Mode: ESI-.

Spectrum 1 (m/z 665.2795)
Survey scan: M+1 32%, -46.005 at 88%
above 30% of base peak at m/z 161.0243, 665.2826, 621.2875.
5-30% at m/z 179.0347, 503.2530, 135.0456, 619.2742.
Ion formula C33H45O14-; adduct and structure open. Retention 4.3 min. Energy setting: 30.

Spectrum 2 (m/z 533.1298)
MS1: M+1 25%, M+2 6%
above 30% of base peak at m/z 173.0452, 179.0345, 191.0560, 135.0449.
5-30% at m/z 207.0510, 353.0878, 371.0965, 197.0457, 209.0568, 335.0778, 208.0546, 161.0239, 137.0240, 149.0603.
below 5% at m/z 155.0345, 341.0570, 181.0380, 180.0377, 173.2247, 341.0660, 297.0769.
C25H25O13-; most likely C25H26O13 as [M-H]-. No structure assigned. Class: Organooxygen compounds. Retention 3.7 min. Energy setting: 30.

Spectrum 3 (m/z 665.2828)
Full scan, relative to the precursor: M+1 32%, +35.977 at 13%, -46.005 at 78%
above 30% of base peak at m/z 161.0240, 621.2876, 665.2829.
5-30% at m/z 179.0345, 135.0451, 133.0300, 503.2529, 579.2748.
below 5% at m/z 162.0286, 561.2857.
Ion formula C33H45O14-; adduct and structure open. Retention 4.2 min. Energy setting: 30.

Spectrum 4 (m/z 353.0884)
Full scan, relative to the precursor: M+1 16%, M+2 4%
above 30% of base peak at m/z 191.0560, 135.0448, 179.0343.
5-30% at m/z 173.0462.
Ion formula C16H17O9-; adduct and structure open. Class: Cinnamic acids and derivatives. May be an in-source fragment. Retention 4.0 min. Energy setting: 30.

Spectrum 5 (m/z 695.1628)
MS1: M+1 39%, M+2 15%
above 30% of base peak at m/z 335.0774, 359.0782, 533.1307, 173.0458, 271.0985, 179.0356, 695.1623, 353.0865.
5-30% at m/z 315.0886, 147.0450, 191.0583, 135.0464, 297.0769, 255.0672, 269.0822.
Ion formula C34H31O16-; adduct and structure open. Class: Organooxygen compounds. Retention 3.6 min. Energy setting: 30.

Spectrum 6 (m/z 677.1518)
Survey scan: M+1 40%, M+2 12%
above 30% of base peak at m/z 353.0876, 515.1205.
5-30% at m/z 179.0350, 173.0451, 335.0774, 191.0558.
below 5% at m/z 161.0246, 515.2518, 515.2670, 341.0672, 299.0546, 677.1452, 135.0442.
Putatively 3,4,5-tricaffeoylquinic acid (C34H30O15, [M-H]-): O=C(C=Cc1ccc(O)c(O)c1)OC1CC(O)(C(=O)O)CC(OC(=O)C=Cc2ccc(O)c(O)c2)C1OC(=O)C=Cc1ccc(O)c(O)c1 A positional isomer or stereoisomer could give the same spectrum. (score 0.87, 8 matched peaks). Retention 4.1 min. Energy setting: 30.

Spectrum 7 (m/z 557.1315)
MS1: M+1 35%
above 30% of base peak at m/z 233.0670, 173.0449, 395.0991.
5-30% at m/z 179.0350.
C27H25O13-; most likely C27H26O13 as [M-H]-. No structure assigned. Retention 4.0 min. Energy setting: 30.
Ranked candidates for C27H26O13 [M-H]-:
  CC(=O)OC1CC(O)(C(=O)O)CC(OC(=O)C=Cc2ccc(O)c(O)c2)C1OC(=O)C=Cc1ccc(O)c(O)c1 (in silico) 0.06
  CC(=O)OC1C(OC(=O)C=Cc2ccc(O)c(O)c2)CC(O)(C(=O)O)CC1OC(=O)C=Cc1ccc(O)c(O)c1 (in silico) 0.05
  not listed 0.89

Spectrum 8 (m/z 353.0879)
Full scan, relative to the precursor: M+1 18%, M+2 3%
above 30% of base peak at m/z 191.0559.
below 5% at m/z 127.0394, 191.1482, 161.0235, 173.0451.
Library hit: Chlorogenic Acid; C16H18O9; [M-H]-; c1c(C=CC(=O)OC2CC(O)(C(=O)O)CC(O)C2O)ccc(O)c1O. Co-elutes with scan 5, which gives this ion as a fragment: possibly formed in the source. Retention 3.6 min. Energy setting: 30.

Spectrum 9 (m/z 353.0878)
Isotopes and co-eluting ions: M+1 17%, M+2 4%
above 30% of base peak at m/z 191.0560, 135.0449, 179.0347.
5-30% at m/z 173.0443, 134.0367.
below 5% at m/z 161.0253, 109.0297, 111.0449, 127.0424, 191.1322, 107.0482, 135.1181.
Putatively Chlorogenic Acid (C16H18O9, [M-H]-): O=C(C=Cc1ccc(O)c(O)c1)OC1CC(O)(C(=O)O)CC(O)C1O The spectrum does not separate it from Cryptochlorogenic acid (O=C(C=Cc1ccc(O)c(O)c1)OC1C(O)CC(O)(C(=O)O)CC1O). Class: Organic oxygen compounds > Organooxygen compounds. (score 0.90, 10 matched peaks). Retention 3.8 min. Energy setting: 30.

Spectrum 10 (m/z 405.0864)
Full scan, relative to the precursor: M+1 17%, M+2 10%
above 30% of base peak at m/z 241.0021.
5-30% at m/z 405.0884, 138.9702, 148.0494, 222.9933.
C16H21O10S-; most likely C16H22O10S as [M-H]-. No structure assigned. Retention 4.1 min. Energy setting: 30.
Ranked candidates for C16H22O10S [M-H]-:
  C=CCc1ccc(OC2OC(COS(=O)(=O)O)C(O)C(O)C2O)c(OC)c1 (in silico) 0.06
  CC(=O)CCc1ccc(OC2OC(COS(=O)(=O)O)C(O)C(O)C2O)cc1 (in silico) 0.04
  not listed 0.90

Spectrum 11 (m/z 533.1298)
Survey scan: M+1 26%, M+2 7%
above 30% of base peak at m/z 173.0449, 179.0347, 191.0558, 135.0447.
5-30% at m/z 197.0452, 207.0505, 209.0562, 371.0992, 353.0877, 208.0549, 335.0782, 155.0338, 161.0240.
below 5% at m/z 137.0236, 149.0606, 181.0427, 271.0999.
Level 3: related to the [M-H]- ion of 3,4-di-O-caffeoylquinic acid, O=C(C=Cc1ccc(O)c(O)c1)OC1CC(O)(C(=O)O)CC(O)C1OC(=O)C=Cc1ccc(O)c(O)c1, with +H2O (+18.0106 Da). That gives C25H25O13-. The scaffold is a hypothesis. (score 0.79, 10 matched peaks). Retention 3.7 min. Energy setting: 30.

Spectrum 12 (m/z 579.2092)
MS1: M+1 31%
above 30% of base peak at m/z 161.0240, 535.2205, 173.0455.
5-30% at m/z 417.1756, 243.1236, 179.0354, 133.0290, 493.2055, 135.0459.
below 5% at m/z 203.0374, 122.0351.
Ion formula C28H35O13-; adduct and structure open. Retention 4.3 min. Energy setting: 30.

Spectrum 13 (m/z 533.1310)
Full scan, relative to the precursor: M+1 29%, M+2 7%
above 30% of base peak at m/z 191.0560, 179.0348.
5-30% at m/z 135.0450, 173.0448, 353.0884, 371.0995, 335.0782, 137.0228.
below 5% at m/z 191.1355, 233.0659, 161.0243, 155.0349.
Ion formula C25H25O13-; adduct and structure open. Class: Organooxygen compounds. Retention 3.5 min. Energy setting: 30.

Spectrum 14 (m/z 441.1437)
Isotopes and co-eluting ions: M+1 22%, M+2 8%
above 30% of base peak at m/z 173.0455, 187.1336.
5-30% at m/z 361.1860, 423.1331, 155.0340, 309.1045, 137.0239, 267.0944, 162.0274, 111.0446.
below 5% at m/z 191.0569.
C17H29O11S-; most likely C17H30O11S as [M-H]-. No structure assigned. Class: Organooxygen compounds. Retention 4.0 min. Energy setting: 30.

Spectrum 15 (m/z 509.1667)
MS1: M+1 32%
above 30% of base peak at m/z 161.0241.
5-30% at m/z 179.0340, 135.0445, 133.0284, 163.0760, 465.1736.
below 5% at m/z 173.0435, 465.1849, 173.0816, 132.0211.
C24H29O12-; most likely C24H30O12 as [M-H]-. No structure assigned. Retention 4.2 min. Energy setting: 30.

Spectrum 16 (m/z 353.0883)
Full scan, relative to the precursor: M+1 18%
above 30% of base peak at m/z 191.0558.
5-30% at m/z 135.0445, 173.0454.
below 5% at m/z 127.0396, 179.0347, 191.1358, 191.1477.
[M-H]- of Chlorogenic Acid (C16H18O9); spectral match. O=C(C=Cc1ccc(O)c(O)c1)OC1CC(O)(C(=O)O)CC(O)C1O. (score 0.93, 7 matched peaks). Retention 3.4 min. Energy setting: 30.

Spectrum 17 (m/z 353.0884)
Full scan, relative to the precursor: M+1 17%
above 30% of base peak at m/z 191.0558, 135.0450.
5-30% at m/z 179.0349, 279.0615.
Ion formula C16H17O9-; adduct and structure open. Class: Cinnamic acids and derivatives. May be an in-source fragment. Retention 4.1 min. Energy setting: 30.

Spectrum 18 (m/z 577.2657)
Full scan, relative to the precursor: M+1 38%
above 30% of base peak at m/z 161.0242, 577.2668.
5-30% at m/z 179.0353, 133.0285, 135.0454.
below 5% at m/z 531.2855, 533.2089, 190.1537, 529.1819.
C30H41O11-; most likely C30H42O11 as [M-H]-. No structure assigned. Retention 4.2 min. Energy setting: 30.

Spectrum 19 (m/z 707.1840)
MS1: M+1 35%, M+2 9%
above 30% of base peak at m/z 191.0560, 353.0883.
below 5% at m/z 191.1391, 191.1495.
Ion formula C32H35O18-; adduct and structure open. Class: Organooxygen compounds. Retention 3.6 min. Energy setting: 30.

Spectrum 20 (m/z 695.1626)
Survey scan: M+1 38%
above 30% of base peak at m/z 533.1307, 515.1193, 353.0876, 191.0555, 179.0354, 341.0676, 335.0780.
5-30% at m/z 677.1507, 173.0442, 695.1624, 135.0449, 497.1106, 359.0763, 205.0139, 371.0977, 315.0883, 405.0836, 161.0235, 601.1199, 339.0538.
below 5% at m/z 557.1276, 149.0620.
C34H31O16-; most likely C34H32O16 as [M-H]-. No structure assigned. Class: Organooxygen compounds. Retention 3.9 min. Energy setting: 30.
Ranked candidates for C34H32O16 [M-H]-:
  O=C(C=Cc1ccc(O)c(O)c1)OC1C(O)CC(O)(C(=O)O)CC1OC(=O)C1C(c2ccc(O)c(O)c2)C(C(=O)O)C1c1ccc(O)c(O)c1 (in silico) 0.09
  O=C(C=Cc1ccc(O)c(O)c1)OC1CC(O)(C(=O)O)CC(O)C1OC(=O)C1C(c2ccc(O)c(O)c2)C(C(=O)O)C1c1ccc(O)c(O)c1 (in silico) 0.06
  not listed 0.85

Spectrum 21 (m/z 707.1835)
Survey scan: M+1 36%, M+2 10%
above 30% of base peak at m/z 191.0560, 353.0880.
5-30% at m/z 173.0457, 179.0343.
Ion formula C32H35O18-; adduct and structure open. Retention 3.4 min. Energy setting: 30.

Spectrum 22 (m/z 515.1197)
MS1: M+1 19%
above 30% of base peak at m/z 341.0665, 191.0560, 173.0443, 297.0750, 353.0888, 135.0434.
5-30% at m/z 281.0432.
C25H23O12-; most likely C25H24O12 as [M-H]-. No structure assigned. Retention 3.5 min. Energy setting: 30.

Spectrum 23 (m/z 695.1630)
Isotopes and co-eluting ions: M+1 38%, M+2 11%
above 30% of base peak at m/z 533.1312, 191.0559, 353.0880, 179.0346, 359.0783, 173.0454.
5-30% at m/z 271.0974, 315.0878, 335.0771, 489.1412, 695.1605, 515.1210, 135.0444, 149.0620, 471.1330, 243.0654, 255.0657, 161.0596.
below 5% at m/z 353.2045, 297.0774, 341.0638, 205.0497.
C34H31O16-; most likely C34H32O16 as [M-H]-. No structure assigned. Retention 3.7 min. Energy setting: 30.
Ranked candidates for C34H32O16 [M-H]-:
  O=C(C=Cc1ccc(O)c(O)c1)OC1CC(O)(C(=O)O)CC(O)C1OC(=O)C1C(c2ccc(O)c(O)c2)C(C(=O)O)C1c1ccc(O)c(O)c1 (in silico) 0.06
  O=C(C=Cc1ccc(O)c(O)c1)OC1C(O)CC(O)(C(=O)O)CC1OC(=O)C1C(c2ccc(O)c(O)c2)C(C(=O)O)C1c1ccc(O)c(O)c1 (in silico) 0.06
  not listed 0.88

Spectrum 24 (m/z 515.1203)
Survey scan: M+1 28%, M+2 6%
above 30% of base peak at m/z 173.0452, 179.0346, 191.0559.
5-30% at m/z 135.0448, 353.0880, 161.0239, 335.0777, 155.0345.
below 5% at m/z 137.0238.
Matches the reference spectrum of 3,4-di-O-caffeoylquinic acid. Formula C25H24O12, ion [M-H]-, structure O=C(C=Cc1ccc(O)c(O)c1)OC1CC(O)(C(=O)O)CC(O)C1OC(=O)C=Cc1ccc(O)c(O)c1. No standard was run, so an isomer is possible. Compound class: Organic oxygen compounds > Organooxygen compounds. Retention 3.8 min. Energy setting: 30.

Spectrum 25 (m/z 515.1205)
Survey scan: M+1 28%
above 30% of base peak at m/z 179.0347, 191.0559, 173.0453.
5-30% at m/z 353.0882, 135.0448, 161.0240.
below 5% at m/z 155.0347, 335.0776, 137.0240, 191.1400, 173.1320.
[M-H]- of 3,4-di-O-caffeoylquinic acid (C25H24O12); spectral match. O=C(C=Cc1ccc(O)c(O)c1)OC1CC(O)(C(=O)O)CC(O)C1OC(=O)C=Cc1ccc(O)c(O)c1 Ambiguous: Isochlorogenic acid A (O=C(C=Cc1ccc(O)c(O)c1)OC1CC(O)(C(=O)O)CC(OC(=O)C=Cc2ccc(O)c(O)c2)C1O) fits too. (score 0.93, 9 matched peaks). Retention 4.0 min. Energy setting: 30.

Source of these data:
Source: Ipomoea batatas
MS platform: Shimadzu LCMS-9030
Preparation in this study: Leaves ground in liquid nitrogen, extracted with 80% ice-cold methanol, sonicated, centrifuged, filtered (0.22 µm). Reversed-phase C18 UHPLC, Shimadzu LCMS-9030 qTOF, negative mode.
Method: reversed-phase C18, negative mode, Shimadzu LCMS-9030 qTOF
Strain: Jane
Extract: 80% methanol
Material: leaves
Sample: number: 2
Data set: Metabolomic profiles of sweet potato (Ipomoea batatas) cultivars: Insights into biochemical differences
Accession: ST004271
